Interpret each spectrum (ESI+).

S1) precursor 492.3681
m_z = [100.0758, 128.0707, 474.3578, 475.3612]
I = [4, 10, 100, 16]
ann = ["C5H10NO+", "C6H10NO2+", "C29H48NO4+ (H2O lost)", ""]
Annotation: Likely formula C29H49NO5 ([M+H]+, ion C29H50NO5+). Class: Steroids and steroid derivatives. RT 222 s.

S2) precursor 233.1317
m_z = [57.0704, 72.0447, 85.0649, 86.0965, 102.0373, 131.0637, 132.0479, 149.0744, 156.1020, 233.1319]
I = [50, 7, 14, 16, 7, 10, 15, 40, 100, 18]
ann = ["C4H9+", "C3H6NO+", "C5H9O+", "C5H12N+", "C4H8NS+", "C5H11N2S+", "C5H10NOS+", "C5H13N2OS+ (C5H8O lost)", "C8H14NO2+ (C2H7NS lost)", "C10H21N2O2S+ precursor"]
Annotation: Likely formula C10H20N2O2S ([M+H]+, ion C10H21N2O2S+). RT 225 s.
Structure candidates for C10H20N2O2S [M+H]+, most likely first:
  CCC(C)C(=O)NCCC(=O)NCCS (in silico): 0.15
  something else: 0.85

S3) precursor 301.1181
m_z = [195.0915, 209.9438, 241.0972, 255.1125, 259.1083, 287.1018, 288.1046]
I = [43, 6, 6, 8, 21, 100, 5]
ann = ["C13H11N2+", "", "C14H13N2O2+ (C2H4O2 lost)", "C15H15N2O2+ (CH2O2 lost)", "C14H15N2O3+ (C2H2O lost)", "C15H15N2O4+ (CH2 lost)", ""]
Annotation: Likely formula C16H16N2O4 ([M+H]+, ion C16H17N2O4+). RT 226 s.
Structure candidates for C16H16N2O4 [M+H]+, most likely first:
  COC(=O)c1ccc(NC(Cc2ccccc2)C(=O)O)cn1 (in silico): 0.16
  something else: 0.84

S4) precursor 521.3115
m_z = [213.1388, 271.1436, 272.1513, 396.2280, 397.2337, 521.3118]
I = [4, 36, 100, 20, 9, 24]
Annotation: Unknown. RT 230 s.

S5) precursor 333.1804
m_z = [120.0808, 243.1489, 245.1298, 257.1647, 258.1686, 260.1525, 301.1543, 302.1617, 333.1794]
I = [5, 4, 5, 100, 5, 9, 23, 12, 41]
ann = ["C8H10N+", "C15H19N2O+ (C3H6O3 lost)", "", "C16H21N2O+ (C2H4O3 lost)", "", "", "C17H21N2O3+ (CH4O lost)", "C17H22N2O3+•", "C18H25N2O4+ precursor"]
Annotation: Likely formula C18H24N2O4 ([M+H]+, ion C18H25N2O4+). RT 232 s.

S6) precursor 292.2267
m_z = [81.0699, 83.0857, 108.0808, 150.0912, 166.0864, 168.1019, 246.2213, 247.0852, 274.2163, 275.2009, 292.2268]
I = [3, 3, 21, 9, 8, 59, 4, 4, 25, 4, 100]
ann = ["C6H9+", "C6H11+", "C7H10N+", "C9H12NO+", "C9H12NO2+", "C9H14NO2+", "C17H28N+ (CH2O2 lost)", "", "C18H28NO+ (H2O lost)", "C18H27O2+ (NH3 lost)", "C18H30NO2+ precursor"]
Annotation: Composition C18H30NO2+; not identified further. RT 237 s.

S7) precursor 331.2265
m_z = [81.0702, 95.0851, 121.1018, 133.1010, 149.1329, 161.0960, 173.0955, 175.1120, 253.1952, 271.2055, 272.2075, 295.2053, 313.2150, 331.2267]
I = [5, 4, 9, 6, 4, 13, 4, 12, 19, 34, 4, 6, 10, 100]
ann = ["C6H9+", "C7H11+", "C9H13+", "C10H13+", "C11H17+", "C11H13O+", "C12H13O+", "C12H15O+", "C19H25+ (C2H6O3 lost)", "C19H27O+ (C2H4O2 lost)", "", "C21H27O+ (2 H2O lost)", "C21H29O2+ (H2O lost)", "C21H31O3+ precursor"]
Annotation: Composition C21H31O3+; not identified further. RT 238 s.

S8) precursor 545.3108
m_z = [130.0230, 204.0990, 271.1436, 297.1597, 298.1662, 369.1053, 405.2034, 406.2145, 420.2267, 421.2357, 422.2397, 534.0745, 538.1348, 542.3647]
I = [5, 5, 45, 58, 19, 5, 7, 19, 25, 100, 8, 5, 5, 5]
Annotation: Unknown. RT 240 s.

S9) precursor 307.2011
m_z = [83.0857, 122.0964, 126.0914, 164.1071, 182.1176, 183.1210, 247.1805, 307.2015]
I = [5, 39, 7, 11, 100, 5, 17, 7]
ann = ["C6H11+", "C8H12N+", "C7H12NO+", "C10H14NO+", "C10H16NO2+", "", "C15H23N2O+ (C2H4O2 lost)", "C17H27N2O3+ precursor"]
Annotation: Ion formula probably C17H27N2O3+. RT 245 s.

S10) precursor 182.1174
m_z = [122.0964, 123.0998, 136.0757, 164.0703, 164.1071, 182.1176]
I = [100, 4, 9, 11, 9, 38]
ann = ["C8H12N+ (C2H4O2 lost)", "", "C8H10NO+ (C2H6O lost)", "", "C10H14NO+ (H2O lost)", "C10H16NO2+ precursor"]
Annotation: Composition C10H16NO2+; not identified further. RT 246 s.

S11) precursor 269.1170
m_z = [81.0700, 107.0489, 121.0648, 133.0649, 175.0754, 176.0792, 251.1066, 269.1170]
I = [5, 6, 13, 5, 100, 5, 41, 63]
ann = ["C6H9+", "C7H7O+", "C8H9O+", "C9H9O+", "C11H11O2+ (C6H6O lost)", "", "C17H15O2+ (H2O lost)", "C17H17O3+ precursor"]
Annotation: Composition C17H17O3+; not identified further. RT 246 s.

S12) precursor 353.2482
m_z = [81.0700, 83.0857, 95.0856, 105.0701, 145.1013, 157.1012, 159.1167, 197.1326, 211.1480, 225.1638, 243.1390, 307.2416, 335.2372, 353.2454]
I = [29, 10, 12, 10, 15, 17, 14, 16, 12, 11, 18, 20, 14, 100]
ann = ["C6H9+", "C6H11+", "C7H11+", "C8H9+", "C11H13+", "C12H13+", "C12H15+", "C15H17+", "C16H19+", "C17H21+", "", "C23H31+ (CH2O2 lost)", "C24H31O+ (H2O lost)", "C24H33O2+ precursor"]
Annotation: Composition C24H33O2+; not identified further. RT 248 s.

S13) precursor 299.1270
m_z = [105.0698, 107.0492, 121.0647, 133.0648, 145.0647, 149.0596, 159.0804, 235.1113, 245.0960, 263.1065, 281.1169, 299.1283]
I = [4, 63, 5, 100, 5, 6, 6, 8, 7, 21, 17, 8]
ann = ["C8H9+", "C7H7O+ (piece *Cc1cccc(O)c1)", "C8H9O+", "C9H9O+", "C10H9O+", "C9H9O2+", "C11H11O+", "C17H15O+ (CH2O2 + H2O lost)", "C18H13O+ (3 H2O lost)", "C18H15O2+ (2 H2O lost)", "C18H17O3+ (H2O lost)", "C18H19O4+ precursor"]
Annotation: [M+H]+ of Enterolactone (C18H18O4); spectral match. O=C1OCC(Cc2cccc(O)c2)C1Cc1cccc(O)c1. RT 256 s.

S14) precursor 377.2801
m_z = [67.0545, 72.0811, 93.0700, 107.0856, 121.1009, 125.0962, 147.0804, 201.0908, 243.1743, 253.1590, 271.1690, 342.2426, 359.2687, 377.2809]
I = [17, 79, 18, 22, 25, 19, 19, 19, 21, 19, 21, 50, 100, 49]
ann = ["C5H7+", "C4H10N+", "C7H9+", "C8H11+", "C9H13+", "C8H13O+", "C10H11O+", "C13H13O2+", "C17H23O+", "", "", "C22H32NO2+ (H2O + NH3 lost)", "C22H35N2O2+ (H2O lost)", "C22H37N2O3+ precursor"]
Annotation: Likely formula C22H36N2O3 ([M+H]+, ion C22H37N2O3+). RT 256 s.

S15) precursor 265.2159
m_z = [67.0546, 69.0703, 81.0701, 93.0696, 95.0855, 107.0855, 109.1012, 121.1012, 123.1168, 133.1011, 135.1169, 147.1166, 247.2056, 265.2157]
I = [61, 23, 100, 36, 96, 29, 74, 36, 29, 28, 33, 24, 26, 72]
ann = ["C5H7+", "C5H9+", "C6H9+", "C7H9+", "C7H11+", "C8H11+", "C8H13+", "C9H13+", "C9H15+", "C10H13+", "C10H15+", "C11H15+", "C17H27O+ (H2O lost)", "C17H29O2+ precursor"]
Annotation: Composition C17H29O2+; not identified further. RT 257 s.

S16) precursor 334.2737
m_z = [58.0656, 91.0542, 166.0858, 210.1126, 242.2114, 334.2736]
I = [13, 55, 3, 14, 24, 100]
ann = ["C3H8N+", "C7H7+", "C9H12NO2+", "", "C14H28NO2+ (C7H8 lost)", "C21H36NO2+ precursor"]
Annotation: Likely formula C21H36NO2 ([M]+, ion C21H36NO2+). RT 265 s.
Structure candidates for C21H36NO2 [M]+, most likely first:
  C[N+](C)(CCCCCCCCCCCC(=O)O)Cc1ccccc1 (in silico): 0.18
  something else: 0.82

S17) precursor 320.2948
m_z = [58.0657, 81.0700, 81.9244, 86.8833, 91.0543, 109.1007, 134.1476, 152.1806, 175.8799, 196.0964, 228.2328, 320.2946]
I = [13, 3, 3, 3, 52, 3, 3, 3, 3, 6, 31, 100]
ann = ["C3H8N+", "C6H9+", "", "", "C7H7+", "C8H13+", "", "", "", "", "C14H30NO+ (C7H8 lost)", "C21H38NO+ precursor"]
Annotation: Likely formula C21H38NO ([M]+, ion C21H38NO+). Class: Benzene and substituted derivatives. RT 266 s.
Structure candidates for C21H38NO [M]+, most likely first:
  benzyl-(12-hydroxydodecyl)-dimethylazanium, C[N+](C)(CCCCCCCCCCCCO)Cc1ccccc1: 0.48
  benzyl-(2-hydroxydodecyl)-dimethylazanium, CCCCCCCCCCC(O)C[N+](C)(C)Cc1ccccc1: 0.12
  benzyl-(11-hydroxydodecyl)-dimethylazanium, CC(O)CCCCCCCCCC[N+](C)(C)Cc1ccccc1: 0.10
  something else: 0.30

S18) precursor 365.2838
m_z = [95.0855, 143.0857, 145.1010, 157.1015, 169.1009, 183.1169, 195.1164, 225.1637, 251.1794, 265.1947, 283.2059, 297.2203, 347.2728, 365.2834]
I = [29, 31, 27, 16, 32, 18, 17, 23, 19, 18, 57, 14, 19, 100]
ann = ["C7H11+", "C11H11+", "C11H13+", "C12H13+", "C13H13+", "C14H15+", "C15H15+", "C17H21+", "C19H23+", "C20H25+", "C20H27O+ (C6H10 lost)", "C21H29O+ (C5H8 lost)", "C26H35+ (H2O lost)", "C26H37O+ precursor"]
Annotation: Composition C26H37O+; not identified further. RT 268 s.

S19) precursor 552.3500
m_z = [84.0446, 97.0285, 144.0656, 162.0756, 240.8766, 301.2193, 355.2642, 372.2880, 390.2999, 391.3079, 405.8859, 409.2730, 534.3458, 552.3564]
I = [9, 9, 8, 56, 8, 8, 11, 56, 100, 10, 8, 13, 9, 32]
ann = ["C4H6NO+", "C5H5O2+", "C6H10NO3+", "C6H12NO4+", "", "", "C24H35O2+", "", "C24H40NO3+", "", "", "C27H37O3+", "", "C30H50NO8+ precursor"]
Annotation: Composition C30H50NO8+; not identified further. RT 272 s.

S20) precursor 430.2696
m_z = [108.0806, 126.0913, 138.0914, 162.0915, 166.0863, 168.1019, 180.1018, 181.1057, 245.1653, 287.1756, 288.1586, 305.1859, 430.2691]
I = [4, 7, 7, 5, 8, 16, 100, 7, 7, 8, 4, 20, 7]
ann = ["C7H10N+", "C7H12NO+", "C8H12NO+", "C10H12NO+", "C9H12NO2+", "C9H14NO2+", "C10H14NO2+", "", "C15H21N2O+", "C17H23N2O2+", "C17H22NO3+", "C17H25N2O3+", "C24H36N3O4+ precursor"]
Annotation: Composition C24H36N3O4+; not identified further. RT 272 s.

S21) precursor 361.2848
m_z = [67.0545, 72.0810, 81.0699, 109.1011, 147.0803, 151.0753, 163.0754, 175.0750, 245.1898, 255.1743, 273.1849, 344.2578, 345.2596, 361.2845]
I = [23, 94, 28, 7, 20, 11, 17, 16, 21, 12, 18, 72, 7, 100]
ann = ["C5H7+", "C4H10N+", "C6H9+", "C8H13+", "C10H11O+", "C9H11O2+", "C10H11O2+", "C11H11O2+", "C17H25O+", "", "C18H25O2+ (C4H12N2 lost)", "C22H34NO2+ (NH3 lost)", "", "C22H37N2O2+ precursor"]
Annotation: Composition C22H37N2O2+; not identified further. RT 274 s.

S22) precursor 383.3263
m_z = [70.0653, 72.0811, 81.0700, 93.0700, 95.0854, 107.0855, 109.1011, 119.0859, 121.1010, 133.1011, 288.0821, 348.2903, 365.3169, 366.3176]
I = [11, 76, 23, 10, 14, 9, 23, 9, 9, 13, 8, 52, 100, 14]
ann = ["C4H8N+", "C4H10N+", "C6H9+", "C7H9+", "C7H11+", "C8H11+", "C8H13+", "C9H11+", "C9H13+", "C10H13+", "", "C22H38NO2+ (H2O + NH3 lost)", "C22H41N2O2+ (H2O lost)", ""]
Annotation: Likely formula C22H42N2O3 ([M+H]+, ion C22H43N2O3+). RT 275 s.

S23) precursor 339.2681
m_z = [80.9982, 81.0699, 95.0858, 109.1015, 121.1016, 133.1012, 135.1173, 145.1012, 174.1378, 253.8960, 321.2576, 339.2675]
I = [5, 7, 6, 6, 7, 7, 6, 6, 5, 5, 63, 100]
ann = ["", "C6H9+", "C7H11+", "C8H13+", "C9H13+", "C10H13+", "C10H15+", "C11H13+", "", "", "C24H33+ (H2O lost)", "C24H35O+ precursor"]
Annotation: Ion formula probably C24H35O+. RT 281 s.

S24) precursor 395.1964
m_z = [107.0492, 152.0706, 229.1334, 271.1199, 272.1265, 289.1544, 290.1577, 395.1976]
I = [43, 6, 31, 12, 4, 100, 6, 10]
ann = ["C7H7O+", "C8H10NO2+", "C14H17N2O+", "C16H17NO3+•", "", "C16H21N2O3+", "", "C23H27N2O4+ precursor"]
Annotation: Likely formula C23H26N2O4 ([M+H]+, ion C23H27N2O4+). RT 282 s.

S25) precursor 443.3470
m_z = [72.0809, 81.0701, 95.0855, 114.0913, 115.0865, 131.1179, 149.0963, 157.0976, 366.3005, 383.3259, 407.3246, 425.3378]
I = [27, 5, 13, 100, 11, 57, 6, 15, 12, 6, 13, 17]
ann = ["C4H10N+", "C6H9+", "C7H11+", "C6H12NO+", "C5H11N2O+", "C6H15N2O+", "C10H13O+", "C7H13N2O2+", "C22H40NO3+ (C2H7NO2 lost)", "C22H43N2O3+ (C2H4O2 lost)", "", "C24H45N2O4+ (H2O lost)"]
Annotation: Likely formula C24H46N2O5 ([M+H]+, ion C24H47N2O5+). RT 283 s.

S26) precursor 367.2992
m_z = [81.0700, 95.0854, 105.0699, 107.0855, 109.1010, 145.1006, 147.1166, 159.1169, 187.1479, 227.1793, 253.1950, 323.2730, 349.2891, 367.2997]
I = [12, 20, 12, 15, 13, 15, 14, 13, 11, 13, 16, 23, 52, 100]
ann = ["C6H9+", "C7H11+", "C8H9+", "C8H11+", "C8H13+", "C11H13+", "C11H15+", "C12H15+", "C14H19+", "C17H23+", "C19H25+", "C24H35+ (C2H4O lost)", "C26H37+ (H2O lost)", "C26H39O+ precursor"]
Annotation: Composition C26H39O+; not identified further. Class: Steroids and steroid derivatives. RT 287 s.

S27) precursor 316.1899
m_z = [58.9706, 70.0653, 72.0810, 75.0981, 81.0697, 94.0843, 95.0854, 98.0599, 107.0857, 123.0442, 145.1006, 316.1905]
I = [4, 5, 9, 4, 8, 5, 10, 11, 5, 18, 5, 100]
ann = ["", "C4H8N+", "C4H10N+", "", "C6H9+", "", "C7H11+", "C5H8NO+", "C8H11+", "C7H7O2+", "C11H13+", "C19H26NO3+ precursor"]
Annotation: Ion formula probably C19H26NO3+. Class: Phenols. RT 288 s.
Structure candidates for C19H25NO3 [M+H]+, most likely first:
  O=C(C=CCCCCC=Cc1ccc(O)c(O)c1)N1CCCC1 (in silico): 0.18
  something else: 0.82

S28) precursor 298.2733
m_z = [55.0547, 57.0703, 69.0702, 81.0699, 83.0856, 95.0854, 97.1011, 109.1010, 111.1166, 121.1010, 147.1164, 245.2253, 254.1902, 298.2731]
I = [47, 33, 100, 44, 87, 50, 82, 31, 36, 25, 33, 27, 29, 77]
ann = ["C4H7+", "C4H9+", "C5H9+", "C6H9+", "C6H11+", "C7H11+", "C7H13+", "C8H13+", "C8H15+", "C9H13+", "C11H15+", "", "", "C18H36NO2+ precursor"]
Annotation: Composition C18H36NO2+; not identified further. RT 288 s.

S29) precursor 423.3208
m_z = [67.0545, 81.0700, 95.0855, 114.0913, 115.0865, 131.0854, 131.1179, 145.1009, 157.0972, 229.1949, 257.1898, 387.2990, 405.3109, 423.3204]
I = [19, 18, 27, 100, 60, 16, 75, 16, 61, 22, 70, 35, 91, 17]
ann = ["C5H7+", "C6H9+", "C7H11+", "C6H12NO+", "C5H11N2O+", "C10H11+", "C6H15N2O+", "C11H13+", "C7H13N2O2+", "C17H25+", "", "", "C24H41N2O3+ (H2O lost)", "C24H43N2O4+ precursor"]
Annotation: Likely formula C24H42N2O4 ([M+H]+, ion C24H43N2O4+). RT 289 s.

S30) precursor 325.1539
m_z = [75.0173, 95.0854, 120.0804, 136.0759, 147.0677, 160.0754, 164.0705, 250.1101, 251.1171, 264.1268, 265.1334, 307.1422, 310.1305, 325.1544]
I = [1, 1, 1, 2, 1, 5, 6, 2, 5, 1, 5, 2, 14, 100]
ann = ["", "C7H11+", "C8H10N+", "C8H10NO+", "", "C10H10NO+", "C9H10NO2+", "C16H14N2O+•", "C16H15N2O+ (C3H6O2 lost)", "", "C17H17N2O+ (C2H4O2 lost)", "", "C18H18N2O3+•", "C19H21N2O3+ precursor"]
Annotation: Composition C19H21N2O3+; not identified further. RT 293 s.

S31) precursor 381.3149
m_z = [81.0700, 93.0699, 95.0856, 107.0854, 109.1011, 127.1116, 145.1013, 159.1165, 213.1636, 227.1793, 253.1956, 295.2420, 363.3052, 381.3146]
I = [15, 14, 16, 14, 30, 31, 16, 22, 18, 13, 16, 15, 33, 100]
ann = ["C6H9+", "C7H9+", "C7H11+", "C8H11+", "C8H13+", "C8H15O+", "C11H13+", "C12H15+", "C16H21+", "C17H23+", "C19H25+", "C22H31+ (C5H10O lost)", "C27H39+ (H2O lost)", "C27H41O+ precursor"]
Annotation: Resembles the [M+H-H2O]+ spectrum of 24-oxocholesterol (LMST01010133) (CC(C)C(=O)CCC(C)C1CCC2C3CC=C4CC(O)CCC4(C)C3CCC12C, m/z 383.3308); the precursor differs by -H2. (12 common, 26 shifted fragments) That gives C27H41O+. The formula is firmer than the structure. RT 297 s.

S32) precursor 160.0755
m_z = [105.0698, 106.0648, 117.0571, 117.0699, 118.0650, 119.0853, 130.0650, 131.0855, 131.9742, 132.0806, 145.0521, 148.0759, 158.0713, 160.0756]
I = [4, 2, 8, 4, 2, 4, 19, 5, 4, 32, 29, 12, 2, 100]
ann = ["C8H9+ (C2HNO lost)", "C7H8N+ (C3H2O lost)", "C8H7N+•", "C9H9+ (HNCO lost)", "C8H8N+ (C2H2O lost)", "", "C9H8N+ (CH2O lost)", "", "", "C9H10N+ (CO lost)", "C9H7NO+•", "", "", "C10H10NO+ precursor"]
Annotation: Composition C10H10NO+; not identified further. RT 297 s.
Structure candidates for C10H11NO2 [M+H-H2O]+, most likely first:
  (4-methoxy-1H-indol-3-yl)methanol, COc1cccc2[nH]cc(CO)c12: 0.14
  something else: 0.86

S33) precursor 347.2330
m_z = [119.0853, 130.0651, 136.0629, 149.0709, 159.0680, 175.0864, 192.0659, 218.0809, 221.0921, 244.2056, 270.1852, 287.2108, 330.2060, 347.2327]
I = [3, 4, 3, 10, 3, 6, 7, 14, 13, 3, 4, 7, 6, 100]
ann = ["C9H11+", "C9H8N+", "C7H8N2O+•", "C8H9N2O+", "C10H9NO+•", "C10H11N2O+", "C10H10NO3+", "C12H12NO3+", "C11H13N2O3+", "C17H26N+", "C18H24NO+ (C2H7NO2 lost)", "C18H27N2O+ (C2H4O2 lost)", "C20H28NO3+ (NH3 lost)", "C20H31N2O3+ precursor"]
Annotation: Likely formula C20H30N2O3 ([M+H]+, ion C20H31N2O3+). RT 299 s.

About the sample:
Sample origin: Homo sapiens
Acquired on: Q Exactive
Preparation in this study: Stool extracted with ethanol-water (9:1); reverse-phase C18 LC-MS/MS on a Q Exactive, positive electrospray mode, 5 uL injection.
Time: visit 2
Treatment: baseline (normal sleep)
Material: stool
Method: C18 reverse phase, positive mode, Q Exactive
Extract: ethanol-water (9:1)
Title: ONR Primary - Stool
